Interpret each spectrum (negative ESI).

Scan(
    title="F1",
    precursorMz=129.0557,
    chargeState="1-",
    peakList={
    85.0295: (100, "C4H5O2- loss of C2H4O"),
    101.0244: (20, "C4H5O3- loss of C2H4"),
    82.9657: 5
}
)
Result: Likely formula C6H10O3 ([M-H]-, ion C6H9O3-). Retention 5.4 min. CE 30.
Ranked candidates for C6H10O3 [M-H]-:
- 4-methyl-2-oxopentanoic acid, CC(C)CC(=O)C(=O)O: 36%
- 2-Oxohexanoic acid, CCCCC(=O)C(=O)O: 10%
- 4-hydroxy-2-methylidenepentanoic acid, C=C(CC(C)O)C(=O)O: 5%
- not listed: 49%

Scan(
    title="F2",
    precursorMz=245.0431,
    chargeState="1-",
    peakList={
    78.9591: (100, "O3P- loss of C6H14O5"),
    245.0432: (97, "C6H14O8P- precursor"),
    152.9960: (86, "C3H6O5P- loss of C3H8O3"),
    171.0066: (42, "C3H8O6P- loss of C3H6O2"),
    202.0788: 25,
    203.0869: 20,
    96.9697: (8, "H2O4P- loss of C6H12O4"),
    201.0723: 8
}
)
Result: Composition C6H14O8P-; not identified further. Retention 4.6 min. CE 40.

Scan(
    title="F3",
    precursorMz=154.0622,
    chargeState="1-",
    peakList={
    154.0622: (100, "C6H8N3O2- precursor"),
    93.0458: (31, "C5H5N2- loss of CH3NO2"),
    137.0356: (25, "C6H5N2O2- loss of NH3"),
    71.0138: 17,
    110.0726: (10, "C5H8N3- loss of CO2"),
    72.0091: (5, "C2H2NO2- loss of C4H6N2"),
    136.0515: (5, "C6H6N3O- loss of H2O"),
    81.0457: (5, "C4H5N2- (piece *Cc1cnc[nH]1)"),
    108.0565: (5, "C5H6N3- loss of CH2O2"),
    80.0381: (4, "C4H4N2-•")
}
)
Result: histidine, C6H9N3O2, [M-H]-, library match (level 2). SMILES C(N)(Cc1cnc[nH]1)C(=O)O. Belongs to Organic acids and derivatives > Carboxylic acids and derivatives. Retention 5.5 min. CE 30.

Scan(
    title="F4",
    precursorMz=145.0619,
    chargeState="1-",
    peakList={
    145.0621: (100, "C5H9N2O3- precursor"),
    127.0515: (72, "C5H7N2O2- loss of H2O"),
    109.0409: (30, "C5H5N2O- loss of 2 H2O"),
    128.0355: (23, "C5H6NO3- loss of NH3"),
    84.0455: (13, "C4H6NO- loss of CH3NO2"),
    74.0248: (10, "C2H4NO2- loss of C3H5NO"),
    101.0721: (9, "C4H9N2O- loss of CO2"),
    58.0300: 5,
    88.0406: 3,
    82.0299: 3
}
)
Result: Level 2: Glutamine | C5H10N2O3 | [M-H]- | NC(=O)CCC(N)C(=O)O Could also be Ala-gly (CC(N)C(=O)NCC(=O)O). Compound class: Organic acids and derivatives / Carboxylic acids and derivatives. Retention 4.7 min. CE 30.

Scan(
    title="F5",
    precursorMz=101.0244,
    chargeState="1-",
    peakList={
    101.0245: (100, "C4H5O3- precursor"),
    73.0296: (51, "C3H5O2- loss of CO"),
    83.9310: 47,
    57.0346: (40, "C3H5O- loss of CO2"),
    59.0140: (36, "C2H3O2- loss of C2H2O"),
    62.8931: 20
}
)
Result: Composition C4H5O3-; not identified further. Retention 5.4 min. CE 40.

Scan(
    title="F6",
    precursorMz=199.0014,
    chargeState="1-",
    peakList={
    96.9699: (100, "H2O4P- loss of C4H6O3"),
    132.9633: 41,
    118.1554: 39
}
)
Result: Likely formula C4H9O7P ([M-H]-, ion C4H8O7P-). Retention 4.7 min. CE 30.
Ranked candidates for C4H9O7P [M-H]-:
- Erythrose 4-phosphate, O=CC(O)C(O)COP(=O)(O)O: 41%
- Erythrulose 1-phosphate, O=C(COP(=O)(O)O)C(O)CO: 4%
- not listed: 55%

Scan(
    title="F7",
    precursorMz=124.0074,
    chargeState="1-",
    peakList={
    124.0074: (100, "C2H6NO3S- precursor"),
    79.9574: 27,
    106.9807: (2, "C2H3O3S- loss of NH3")
}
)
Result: Taurine, NCCS(=O)(=O)O; C2H7NO3S, [M-H]-. No standard was run. Likely class: Organic sulfonic acids and derivatives. Retention 4.2 min. CE 30.
Ranked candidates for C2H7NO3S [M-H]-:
- Taurine, NCCS(=O)(=O)O: 97%
- not listed: 3%

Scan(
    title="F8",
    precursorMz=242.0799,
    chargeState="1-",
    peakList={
    78.9591: (100, "O3P- loss of C7H17NO3"),
    242.0801: (29, "C7H17NO6P- precursor"),
    168.0432: (28, "C4H11NO4P- loss of C3H6O2"),
    202.0788: 20,
    203.0867: 14,
    152.9957: (8, "C3H6O5P- loss of C4H11NO"),
    201.0710: 6,
    171.0063: 3,
    96.9696: 2
}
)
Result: Composition C7H17NO6P-; not identified further. Retention 4.7 min. CE 50.

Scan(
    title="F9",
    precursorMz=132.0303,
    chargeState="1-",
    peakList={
    132.0304: (100, "C4H6NO4- precursor"),
    88.0405: (69, "C3H6NO2- loss of CO2"),
    115.0039: (24, "C4H3O4- loss of NH3"),
    71.0139: (6, "C3H3O2- loss of CH3NO2"),
    114.0198: (6, "C4H4NO3- loss of H2O")
}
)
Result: Composition C4H6NO4-; not identified further. Likely class: Carboxylic acids and derivatives. Retention 5.4 min. CE 20.

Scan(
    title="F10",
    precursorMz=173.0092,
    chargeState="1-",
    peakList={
    111.0088: (100, "C5H3O3- loss of CH2O3"),
    154.9467: 28,
    85.0295: (13, "C4H5O2- loss of C2O4"),
    67.0192: (11, "C4H3O- loss of C2H2O5"),
    154.9981: 7,
    129.0562: 5,
    57.0347: (4, "C3H5O- loss of C3O5")
}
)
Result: Likely formula C6H6O6 ([M-H]-, ion C6H5O6-). Likely class: Carboxylic acids and derivatives. Retention 5.3 min. CE 40.
Ranked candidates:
- Aconitic acid, O=C(O)C=C(CC(=O)O)C(=O)O as [M-H]-: 30%
- Citric acid, O=C(O)CC(O)(CC(=O)O)C(=O)O as [M-H-H2O]-: 6%
- 4-hydroxy-2,6-dioxooxane-4-carboxylic acid, O=C1CC(O)(C(=O)O)CC(=O)O1 as [M-H]- (in silico): 4%
- 3,4-dihydroxyhexa-2,4-dienedioic acid, O=C(O)C=C(O)C(O)=CC(=O)O as [M-H]-: 4%
- 5-oxooxolane-2,3-dicarboxylic acid, O=C1CC(C(=O)O)C(C(=O)O)O1 as [M-H]-: 4%
- not listed: 52%

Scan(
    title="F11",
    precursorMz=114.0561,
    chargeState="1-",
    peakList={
    114.0561: (100, "C5H8NO2- precursor"),
    70.0299: (26, "C3H4NO- loss of C2H4O"),
    71.0139: (2, "C3H3O2- loss of C2H5N"),
    59.0141: (2, "C2H3O2- loss of C3H5N"),
    72.0092: (2, "C2H2NO2- loss of C3H6"),
    66.0350: (2, "C4H4N- loss of CH4O2"),
    91.0569: 1
}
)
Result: Composition C5H8NO2-; not identified further. Retention 4.7 min. CE 40.

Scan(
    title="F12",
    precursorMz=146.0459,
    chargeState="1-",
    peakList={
    102.0561: (100, "C4H8NO2- loss of CO2"),
    128.0354: (45, "C5H6NO3- loss of H2O"),
    146.0460: (36, "C5H8NO4- precursor")
}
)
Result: glutamic acid, NC(CCC(=O)O)C(=O)O; C5H9NO4, [M-H]-. No standard was run. Likely class: Carboxylic acids and derivatives. Retention 5.4 min. CE 50.
Ranked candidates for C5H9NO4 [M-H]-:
- glutamic acid, NC(CCC(=O)O)C(=O)O: 96%
- not listed: 4%

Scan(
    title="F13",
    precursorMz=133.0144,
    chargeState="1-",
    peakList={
    133.0151: (100, "C4H5O5- precursor"),
    115.0039: (95, "C4H3O4- loss of H2O"),
    71.0141: (66, "C3H3O2- loss of CH2O3"),
    72.9934: (34, "C2HO3- loss of C2H4O2"),
    65.0149: 26,
    89.0253: (26, "C3H5O3- loss of CO2"),
    57.0687: 23,
    83.9419: 21
}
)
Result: Composition C4H5O5-; not identified further. Retention 5.0 min. CE 40.

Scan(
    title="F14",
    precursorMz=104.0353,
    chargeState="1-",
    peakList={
    74.0247: (100, "C2H4NO2- loss of CH2O"),
    104.0354: (35, "C3H6NO3- precursor"),
    72.0090: (4, "C2H2NO2- loss of CH4O"),
    69.9882: 4,
    82.0414: 3,
    61.9886: 3
}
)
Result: Likely formula C3H7NO3 ([M-H]-, ion C3H6NO3-). Retention 4.9 min. CE 50.
Ranked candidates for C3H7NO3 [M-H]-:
- SERINE, NC(CO)C(=O)O: 11%
- not listed: 89%

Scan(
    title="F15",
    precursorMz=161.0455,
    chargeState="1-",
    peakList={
    57.0346: (100, "C3H5O- loss of C3H4O4"),
    99.0452: (69, "C5H7O2- loss of CH2O3"),
    101.0245: (30, "C4H5O3- loss of C2H4O2"),
    161.0460: (26, "C6H9O5- precursor"),
    59.0139: (25, "C2H3O2- loss of C4H6O3"),
    118.0156: 4,
    145.0264: 4,
    116.9283: 3,
    66.0098: 3
}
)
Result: Composition C6H9O5-; not identified further. Likely class: Fatty Acyls. Retention 5.3 min. CE 40.

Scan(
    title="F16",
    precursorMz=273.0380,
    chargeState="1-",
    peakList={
    273.0381: (100, "C7H14O9P- precursor"),
    78.9591: (58, "O3P- loss of C7H14O6"),
    110.9853: (52, "CH4O4P- loss of C6H10O5"),
    202.0788: 46,
    203.0872: 38,
    241.0115: (18, "C6H10O8P- loss of CH4O"),
    201.0711: 17,
    116.9287: 16,
    96.9696: (3, "H2O4P- loss of C7H12O5"),
    59.9482: 1
}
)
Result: Likely formula C7H15O9P ([M-H]-, ion C7H14O9P-). Retention 5.4 min. CE 40.
Ranked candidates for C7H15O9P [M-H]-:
- COP(=O)(O)OC1C(O)C(O)C(O)C(O)C1O: 44%
- COP(=O)(O)OC1OC(CO)C(O)C(O)C1O: 24%
- COP(=O)(O)OCC1OC(O)C(O)C(O)C1O: 5%
- COC1OC(COP(=O)(O)O)C(O)C(O)C1O: 5%
- not listed: 22%

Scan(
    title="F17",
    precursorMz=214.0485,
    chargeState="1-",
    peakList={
    78.9591: (100, "O3P- loss of C5H13NO3"),
    140.0119: (59, "C2H7NO4P- loss of C3H6O2"),
    214.0486: (50, "C5H13NO6P- precursor"),
    152.9959: (15, "C3H6O5P- loss of C2H7NO"),
    202.0788: 4,
    203.0863: 3
}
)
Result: Composition C5H13NO6P-; not identified further. Likely class: Glycerophospholipids. Retention 5.1 min. CE 40.

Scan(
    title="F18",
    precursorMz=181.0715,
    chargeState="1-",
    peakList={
    59.0140: (100, "C2H3O2- loss of C4H10O4"),
    71.0142: (40, "C3H3O2- loss of C3H10O4"),
    124.0083: 36,
    99.0086: (26, "C4H3O3- loss of C2H10O3")
}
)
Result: Likely formula C6H14O6 ([M-H]-, ion C6H13O6-). Retention 4.2 min. CE 40.
Ranked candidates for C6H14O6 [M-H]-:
- Mannitol, OCC(O)C(O)C(O)C(O)CO: 30%
- not listed: 70%

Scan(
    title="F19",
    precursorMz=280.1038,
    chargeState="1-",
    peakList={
    59.0139: (100, "C2H3O2-"),
    98.0612: (85, "C5H8NO- loss of C5H10O7"),
    100.0404: (82, "C4H6NO2- loss of C6H12O6"),
    202.0788: 71,
    203.0868: 64,
    142.0510: (40, "C6H8NO3- loss of C4H10O5"),
    101.0246: (34, "C4H5O3- loss of C6H13NO5"),
    119.0351: (31, "C4H7O4- loss of C6H11NO4"),
    201.0714: 26,
    280.1050: (22, "C10H18NO8- precursor")
}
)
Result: Precursor ion composition C10H18NO8-; no structure assigned. Retention 4.9 min. CE 40.

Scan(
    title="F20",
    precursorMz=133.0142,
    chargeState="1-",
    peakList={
    115.0038: (100, "C4H3O4- loss of H2O"),
    71.0140: (64, "C3H3O2- loss of CH2O3"),
    133.0144: (56, "C4H5O5- precursor"),
    72.9931: (13, "C2HO3- loss of C2H4O2"),
    89.0244: (8, "C3H5O3- loss of CO2"),
    115.9208: 6,
    100.9335: 3,
    59.0139: 3,
    87.0087: (3, "C3H3O3- loss of CH2O2")
}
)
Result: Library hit: Malic acid; C4H6O5; [M-H]-; O=C(O)CC(O)C(=O)O. Stereochemistry is not determined. Compound class: Organic acids and derivatives > Hydroxy acids and derivatives. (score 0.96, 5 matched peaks). Retention 5.3 min. CE 40.

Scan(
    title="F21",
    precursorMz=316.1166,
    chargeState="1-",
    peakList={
    242.0804: (100, "C7H17NO6P- loss of C3H6O2"),
    59.0140: (73, "C2H3O2-"),
    78.9592: (53, "O3P-"),
    168.0434: (32, "C4H11NO4P- loss of C6H12O4"),
    202.0788: 29,
    203.0874: 21,
    152.9961: (11, "C3H6O5P- loss of C7H17NO3"),
    201.0717: 8,
    171.0072: 3
}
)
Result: Composition C10H23NO8P-; not identified further. Likely class: Glycerophospholipids. Retention 4.7 min. CE 40.

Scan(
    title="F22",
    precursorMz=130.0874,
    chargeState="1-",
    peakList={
    130.0874: (100, "C6H12NO2- precursor"),
    88.0404: (30, "C3H6NO2- loss of C3H6"),
    58.0299: (18, "C2H4NO- loss of C4H8O"),
    86.0614: 1
}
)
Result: Likely formula C6H13NO2 ([M-H]-, ion C6H12NO2-). Likely class: Carboxylic acids and derivatives. Retention 5.5 min. CE 20.

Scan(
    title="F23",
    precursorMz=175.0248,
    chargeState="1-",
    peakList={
    115.0404: 100,
    111.0090: (69, "C5H3O3- loss of CH2O2 + H2O"),
    113.0134: 68,
    59.0141: (65, "C2H3O2- loss of C4H4O4"),
    72.9932: (64, "C2HO3- loss of C4H6O3"),
    71.0139: (58, "C3H3O2- loss of C3H4O4"),
    108.9910: 58,
    101.0249: (49, "C4H5O3- loss of C2H2O3"),
    87.0088: (38, "C3H3O3- loss of C3H4O3"),
    105.9111: 35
}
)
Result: Composition C6H7O6-; not identified further. Retention 5.4 min. CE 30.

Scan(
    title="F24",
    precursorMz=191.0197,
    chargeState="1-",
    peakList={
    59.0139: (100, "C2H3O2- loss of C4H4O5"),
    72.9933: (69, "C2HO3- loss of C4H6O4"),
    85.0295: (52, "C4H5O2- loss of C2H2O5"),
    113.0147: 47,
    71.0140: (45, "C3H3O2- loss of C3H4O5"),
    113.0234: 45,
    111.0092: (33, "C5H3O3- loss of CH4O4"),
    101.0248: (26, "C4H5O3- loss of C2H2O4"),
    103.0041: (22, "C3H3O4- loss of C3H4O3"),
    87.0090: (22, "C3H3O3- loss of C3H4O4")
}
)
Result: Tentative composition C6H7O7-. Retention 5.3 min. CE 40.
Ranked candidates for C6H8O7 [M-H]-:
- O=CC(O)C(O)C(=O)C(O)C(=O)O (in silico): 13%
- not listed: 87%

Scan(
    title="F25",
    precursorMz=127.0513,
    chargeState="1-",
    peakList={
    127.0514: (100, "C5H7N2O2- precursor"),
    109.0409: (43, "C5H5N2O- loss of H2O"),
    67.0302: (12, "C3H3N2- loss of C2H4O2"),
    82.0299: (10, "C4H4NO- loss of CH3NO"),
    84.0456: (9, "C4H6NO- loss of HNCO"),
    59.0139: (6, "C2H3O2- loss of C3H4N2"),
    99.0564: (4, "C4H7N2O- loss of CO"),
    71.0253: 1
}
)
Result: Composition C5H7N2O2-; not identified further. Retention 4.6 min. CE 40.

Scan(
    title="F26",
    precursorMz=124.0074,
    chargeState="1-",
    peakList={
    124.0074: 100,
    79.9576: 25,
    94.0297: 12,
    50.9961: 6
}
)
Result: Likely formula C2H7NO3S ([M-H]-, ion C2H6NO3S-). Retention 5.4 min. CE 30.
Ranked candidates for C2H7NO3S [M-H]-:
- Taurine, NCCS(=O)(=O)O: 48%
- N-hydroxyethanesulfonimidic acid, CCS(=O)(O)=NO: 4%
- dimethylsulfamic acid, CN(C)S(=O)(=O)O: 3%
- not listed: 45%

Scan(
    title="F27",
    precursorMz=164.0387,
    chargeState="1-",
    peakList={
    62.9911: (100, "CH3OS- loss of C4H7NO2"),
    164.0387: (44, "C5H10NO3S- precursor"),
    100.0405: (39, "C4H6NO2- loss of CH4OS"),
    76.9704: (13, "CHO2S- loss of C4H9NO"),
    79.9574: 9,
    63.9625: 9,
    149.0145: 8,
    77.9780: 7,
    147.0457: 5,
    72.0093: (5, "C2H2NO2- loss of C3H8OS")
}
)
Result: C5H11NO3S, [M-H]-: Methionine sulfoxide or an isomer (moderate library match). C[S+]([O-])CCC(N)C(=O)O. Class: Organic acids and derivatives > Carboxylic acids and derivatives. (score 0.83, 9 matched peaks). Retention 4.4 min. CE 40.

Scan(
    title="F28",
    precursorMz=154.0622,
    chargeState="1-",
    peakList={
    154.0623: (100, "C6H8N3O2- precursor"),
    93.0459: (32, "C5H5N2- loss of CH3NO2"),
    137.0357: (23, "C6H5N2O2- loss of NH3"),
    110.0724: (11, "C5H8N3- loss of CO2"),
    136.0517: (7, "C6H6N3O- loss of H2O"),
    72.0092: (6, "C2H2NO2- loss of C4H6N2"),
    81.0459: (5, "C4H5N2- (piece *Cc1cnc[nH]1)"),
    80.0381: (4, "C4H4N2-•"),
    108.0568: (4, "C5H6N3- loss of CH2O2"),
    67.0302: (3, "C3H3N2- loss of C3H5NO2")
}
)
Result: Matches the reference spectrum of histidine. Formula C6H9N3O2, ion [M-H]-, structure NC(Cc1cnc[nH]1)C(=O)O. Regioisomers cannot be ruled out by MS2. Class: Organic acids and derivatives / Carboxylic acids and derivatives. Retention 4.7 min. CE 30.

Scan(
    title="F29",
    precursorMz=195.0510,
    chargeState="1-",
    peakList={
    195.0511: (100, "C6H11O7- precursor"),
    75.0088: (65, "C2H3O3- loss of C4H8O4"),
    177.0405: (18, "C6H9O6- loss of H2O"),
    59.0139: (17, "C2H3O2- loss of C4H8O5"),
    129.0195: (11, "C5H5O4- loss of CH6O3"),
    89.0244: (11, "C3H5O3- loss of C3H6O4"),
    87.0088: (7, "C3H3O3- loss of C3H8O4"),
    99.0088: (7, "C4H3O3- loss of C2H8O4"),
    71.0139: (5, "C3H3O2- loss of C3H8O5"),
    85.0294: (4, "C4H5O2- loss of C2H6O5")
}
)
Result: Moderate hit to Gluconic acid, O=C(O)C(O)C(O)C(O)C(O)CO; C6H12O7 as [M-H]-. The formula is firmer than the structure. Compound class: Organic oxygen compounds / Organooxygen compounds. Retention 4.6 min. CE 30.

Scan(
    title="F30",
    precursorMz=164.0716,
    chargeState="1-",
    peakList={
    164.0717: (100, "C9H10NO2- precursor"),
    147.0447: (33, "C9H7O2- loss of NH3"),
    55.0815: 9,
    72.0093: (9, "C2H2NO2- loss of C7H8"),
    159.9946: 8,
    87.9404: 7
}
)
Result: Likely formula C9H11NO2 ([M-H]-, ion C9H10NO2-). Retention 5.3 min. CE 10.
Ranked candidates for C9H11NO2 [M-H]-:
- Phenylalanine, NC(Cc1ccccc1)C(=O)O: 47%
- 4-(2-aminocyclopropyl)benzene-1,3-diol, NC1CC1c1ccc(O)cc1O: 3%
- not listed: 50%

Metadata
MS platform: Thermo Orbitrap Exploris 120
Preparation in this study: Cells extracted with cold 80% methanol, sonicated, dried and reconstituted. HILIC (Z-HILIC) LC with Orbitrap Exploris 120, negative ESI, full scan m/z 70-1050 at 120000 resolution, data-dependent MS2.
Run details: run type: pooled QC; chromatography: HILIC; Atlantis Premier BEH Z-HILIC Column (2.1 × 100 mm, 1.7 μm); material: Tumor cells
Study: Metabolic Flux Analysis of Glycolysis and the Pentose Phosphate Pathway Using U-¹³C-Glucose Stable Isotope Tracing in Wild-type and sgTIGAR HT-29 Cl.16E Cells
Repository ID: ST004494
